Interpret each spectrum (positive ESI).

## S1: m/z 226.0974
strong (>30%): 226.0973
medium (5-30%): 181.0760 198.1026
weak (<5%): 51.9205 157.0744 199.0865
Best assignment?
Ion C13H12N3O+, likely [M+H]+ of C13H11N3O; structure open. Retention time: 1.9 min.
Peaks:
226.0973 = C13H12N3O+ (precursor)
199.0865 = C12H11N2O+ (HCN lost)
198.1026 = C12H12N3+ (CO lost)
181.0760 = C12H9N2+ (CH3NO lost)

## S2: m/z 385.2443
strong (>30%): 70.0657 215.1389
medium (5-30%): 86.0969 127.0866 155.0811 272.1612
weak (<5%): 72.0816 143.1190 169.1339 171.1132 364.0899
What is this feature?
Ion C18H33N4O5+, likely [M+H]+ of C18H32N4O5; structure open. Class: Polypeptides. Retention time: 2.1 min.
Candidates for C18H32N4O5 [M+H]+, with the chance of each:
CC(C)CC(N)C(=O)NCC(=O)N1CCCC1C(=O)NC(C(=O)O)C(C)C (in silico): 0.11
CCC(C)C(N)C(=O)NCC(=O)N1CCCC1C(=O)NC(C(=O)O)C(C)C (in silico): 0.09
other: 0.80
Peaks:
272.1612 = C12H22N3O4+
215.1389 = C10H19N2O3+
169.1339 = C9H17N2O+
155.0811 = C7H11N2O2+
127.0866 = C6H11N2O+
86.0969 = C5H12N+
70.0657 = C4H8N+

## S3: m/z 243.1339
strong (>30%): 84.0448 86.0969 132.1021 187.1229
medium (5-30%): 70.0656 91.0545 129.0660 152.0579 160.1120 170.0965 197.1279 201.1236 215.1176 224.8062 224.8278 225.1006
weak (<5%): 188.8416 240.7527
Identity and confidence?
Composition C11H19N2O4+; not identified further. Class: Carboxylic acids and derivatives. Retention time: 2.1 min.
Peaks:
201.1236 = C9H17N2O3+ (C2H2O lost)
197.1279 = C10H17N2O2+ (CH2O2 lost)
132.1021 = C6H14NO2+
129.0660 = C5H9N2O2+
91.0545 = C7H7+
86.0969 = C5H12N+
84.0448 = C4H6NO+
70.0656 = C4H8N+

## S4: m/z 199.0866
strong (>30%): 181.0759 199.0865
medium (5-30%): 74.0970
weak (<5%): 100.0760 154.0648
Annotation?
Ion C12H11N2O+, likely [M+H]+ of C12H10N2O; structure open. Retention time: 2.1 min.
Candidates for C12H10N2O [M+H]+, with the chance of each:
OCc1nccc2c1[nH]c1ccccc12: 0.18
9H-pyrido[3,4-b]indol-3-ylmethanol, OCc1cc2c(cn1)[nH]c1ccccc12: 0.09
other: 0.73
Peaks:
199.0865 = C12H11N2O+ (precursor)
181.0759 = C12H9N2+ (H2O lost)

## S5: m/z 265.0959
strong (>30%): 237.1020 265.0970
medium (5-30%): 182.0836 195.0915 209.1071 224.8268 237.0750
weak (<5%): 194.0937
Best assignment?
Composition C16H13N2O2+; not identified further. Retention time: 2.2 min.
Peaks:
265.0970 = C16H13N2O2+ (precursor)
237.1020 = C15H13N2O+ (CO lost)
209.1071 = C14H13N2+ (C2O2 lost)
195.0915 = C13H11N2+ (C3H2O2 lost)

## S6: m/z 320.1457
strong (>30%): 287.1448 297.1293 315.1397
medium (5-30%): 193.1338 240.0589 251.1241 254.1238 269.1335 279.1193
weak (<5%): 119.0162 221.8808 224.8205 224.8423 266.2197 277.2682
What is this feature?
No annotation. Retention time: 2.2 min.

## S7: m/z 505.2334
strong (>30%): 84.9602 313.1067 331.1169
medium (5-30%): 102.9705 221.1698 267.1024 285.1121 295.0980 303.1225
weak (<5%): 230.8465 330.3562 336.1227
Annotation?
Not annotated. Retention time: 2.3 min.

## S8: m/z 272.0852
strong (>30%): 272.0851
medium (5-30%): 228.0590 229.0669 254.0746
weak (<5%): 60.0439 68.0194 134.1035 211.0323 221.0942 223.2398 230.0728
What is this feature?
Ion C14H14N3OS+, likely [M+H]+ of C14H13N3OS; structure open. Retention time: 2.4 min.
Peaks:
272.0851 = C14H14N3OS+ (precursor)
254.0746 = C14H12N3S+ (H2O lost)
229.0669 = C12H11N3S+•
228.0590 = C12H10N3S+ (C2H4O lost)
221.0942 = C14H11N3+•
211.0323 = C12H7N2S+ (C2H7NO lost)

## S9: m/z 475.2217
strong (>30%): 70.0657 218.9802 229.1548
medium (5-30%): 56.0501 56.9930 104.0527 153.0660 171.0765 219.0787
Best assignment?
Composition C20H35N4O7S+; not identified further. Retention time: 2.4 min.
Peaks:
229.1548 = C11H21N2O3+
171.0765 = C7H11N2O3+
153.0660 = C7H9N2O2+
104.0527 = C4H10NS+
70.0657 = C4H8N+
56.0501 = C3H6N+

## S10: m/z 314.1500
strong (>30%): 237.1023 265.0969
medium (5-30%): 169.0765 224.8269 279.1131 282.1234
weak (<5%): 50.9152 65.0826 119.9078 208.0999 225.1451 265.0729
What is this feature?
Tentative composition C17H20N3O3+. Retention time: 2.5 min.
Peaks:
282.1234 = C16H16N3O2+ (CH4O lost)
279.1131 = C17H15N2O2+ (H2O + NH3 lost)
265.0969 = C16H13N2O2+ (CH7NO lost)
237.1023 = C15H13N2O+ (C2H7NO2 lost)
169.0765 = C11H9N2+

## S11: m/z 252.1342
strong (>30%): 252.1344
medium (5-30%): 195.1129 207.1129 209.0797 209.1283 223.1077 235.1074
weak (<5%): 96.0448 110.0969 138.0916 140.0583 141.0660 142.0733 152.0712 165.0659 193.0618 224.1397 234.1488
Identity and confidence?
Ion C12H18N3O3+, likely [M+H]+ of C12H17N3O3; structure open. Retention time: 2.7 min.
Peaks:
252.1344 = C12H18N3O3+ (precursor)
235.1074 = C12H15N2O3+ (NH3 lost)
224.1397 = C11H18N3O2+ (CO lost)
223.1077 = C11H15N2O3+ (CH3N lost)
209.1283 = C11H17N2O2+ (HNCO lost)
209.0797 = C9H11N3O3+•
207.1129 = C11H15N2O2+ (CH3NO lost)
195.1129 = C10H15N2O2+ (C2H3NO lost)
193.0618 = C9H9N2O3+ (C3H9N lost)
165.0659 = C8H9N2O2+ (C4H9NO lost)
152.0712 = C8H10NO2+
141.0660 = C6H9N2O2+
138.0916 = C8H12NO+
110.0969 = C7H12N+
96.0448 = C5H6NO+

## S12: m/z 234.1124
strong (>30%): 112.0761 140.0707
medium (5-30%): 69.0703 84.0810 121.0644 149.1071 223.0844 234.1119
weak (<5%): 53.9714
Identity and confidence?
Ion C13H16NO3+, likely [M+H]+ of C13H15NO3; structure open. Retention time: 2.7 min.
Candidates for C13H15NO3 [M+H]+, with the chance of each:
1-(2-phenoxyethyl)piperidine-2,6-dione, O=C1CCCC(=O)N1CCOc1ccccc1: 0.17
other: 0.83
Peaks:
234.1119 = C13H16NO3+ (precursor)
140.0707 = C7H10NO2+ (C6H6O lost)
121.0644 = C8H9O+
112.0761 = C6H10NO+
84.0810 = C5H10N+
69.0703 = C5H9+

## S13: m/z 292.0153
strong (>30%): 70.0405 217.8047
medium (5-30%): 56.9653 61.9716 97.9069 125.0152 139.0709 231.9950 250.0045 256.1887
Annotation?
Ion C10H11KN3O3S+, likely [M+K]+ of C10H11N3O3S; structure open. Class: Benzene and substituted derivatives. This ion alone may not settle the call. Retention time: 2.8 min.
Peaks:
250.0045 = C8H9KN3O2S+ (C2H2O lost)
231.9950 = C8H7KN3OS+ (C2H4O2 lost)

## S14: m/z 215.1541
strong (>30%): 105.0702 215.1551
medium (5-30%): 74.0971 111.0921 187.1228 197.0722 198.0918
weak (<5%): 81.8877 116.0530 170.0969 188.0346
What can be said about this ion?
Composition C14H19N2+; not identified further. Retention time: 2.9 min.
Peaks:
215.1551 = C14H19N2+ (precursor)
187.1228 = C12H15N2+ (C2H4 lost)
170.0969 = C12H12N+ (C2H7N lost)
111.0921 = C6H11N2+
105.0702 = C8H9+
74.0971 = C4H12N+

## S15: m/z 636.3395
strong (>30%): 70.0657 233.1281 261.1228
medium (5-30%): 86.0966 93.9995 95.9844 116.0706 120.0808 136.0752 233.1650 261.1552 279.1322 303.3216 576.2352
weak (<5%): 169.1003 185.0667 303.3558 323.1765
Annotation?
Ion C34H46N5O7+, likely [M+H]+ of C34H45N5O7; structure open. Retention time: 3.0 min.
Candidates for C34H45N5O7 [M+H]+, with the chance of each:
CCC(C)C(NC(=O)C(N)Cc1ccccc1)C(=O)N1CCCC1C(=O)NC(Cc1ccc(O)cc1)C(=O)N1CCCC1C(=O)O (in silico): 0.07
CC(C)CC(NC(=O)C(N)Cc1ccccc1)C(=O)N1CCCC1C(=O)NC(Cc1ccc(O)cc1)C(=O)N1CCCC1C(=O)O (in silico): 0.03
other: 0.90
Peaks:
323.1765 = C20H23N2O2+
261.1552 = C10H21N4O4+
261.1228 = C14H17N2O3+
233.1650 = C14H21N2O+
233.1281 = C13H17N2O2+
136.0752 = C8H10NO+
120.0808 = C8H10N+
116.0706 = C5H10NO2+
86.0966 = C5H12N+
70.0657 = C4H8N+

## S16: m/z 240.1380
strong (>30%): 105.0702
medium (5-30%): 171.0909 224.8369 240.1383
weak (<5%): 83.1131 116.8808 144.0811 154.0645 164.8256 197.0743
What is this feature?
Composition C16H18NO+; not identified further. Retention time: 3.0 min.
Peaks:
240.1383 = C16H18NO+ (precursor)
144.0811 = C10H10N+ (C6H8O lost)
105.0702 = C8H9+

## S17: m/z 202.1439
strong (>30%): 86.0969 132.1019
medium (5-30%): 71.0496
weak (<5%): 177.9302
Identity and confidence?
Ion C10H20NO3+, likely [M+H]+ of C10H19NO3; structure open. Class: Carboxylic acids and derivatives. Retention time: 3.1 min.
Peaks:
132.1019 = C6H14NO2+ (C4H6O lost)
86.0969 = C5H12N+
71.0496 = C4H7O+

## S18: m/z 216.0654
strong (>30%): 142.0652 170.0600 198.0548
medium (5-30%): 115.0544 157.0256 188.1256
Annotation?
Ion C12H10NO3+, likely [M+H]+ of C12H9NO3; structure open. Retention time: 3.1 min.
Peaks:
198.0548 = C12H8NO2+ (H2O lost)
170.0600 = C11H8NO+ (CH2O2 lost)
142.0652 = C10H8N+ (C2H2O3 lost)
115.0544 = C9H7+

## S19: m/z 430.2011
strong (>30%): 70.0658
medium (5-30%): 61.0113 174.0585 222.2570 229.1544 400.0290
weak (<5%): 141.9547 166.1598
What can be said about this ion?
Ion C19H32N3O6S+, likely [M+H]+ of C19H31N3O6S; structure open. Retention time: 3.5 min.
Peaks:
229.1544 = C11H21N2O3+
174.0585 = C7H12NO2S+
166.1598 = C11H20N+
70.0658 = C4H8N+
61.0113 = C2H5S+

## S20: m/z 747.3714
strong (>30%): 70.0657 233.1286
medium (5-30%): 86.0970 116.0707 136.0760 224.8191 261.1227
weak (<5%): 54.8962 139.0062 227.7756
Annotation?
Composition C39H51N6O9+; not identified further. Class: Polypeptides. Retention time: 3.6 min.
Peaks:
233.1286 = C13H17N2O2+
136.0760 = C8H10NO+
116.0707 = C5H10NO2+
86.0970 = C5H12N+
70.0657 = C4H8N+

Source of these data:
Species: Bacillus subtilis
Acquired on: Q Exactive HF
Preparation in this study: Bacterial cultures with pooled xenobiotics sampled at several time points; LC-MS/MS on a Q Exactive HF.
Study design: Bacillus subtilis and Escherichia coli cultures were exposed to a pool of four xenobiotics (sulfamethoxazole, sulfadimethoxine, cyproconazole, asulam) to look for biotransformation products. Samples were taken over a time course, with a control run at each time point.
Time: time point 4
Method: Q Exactive HF
Project: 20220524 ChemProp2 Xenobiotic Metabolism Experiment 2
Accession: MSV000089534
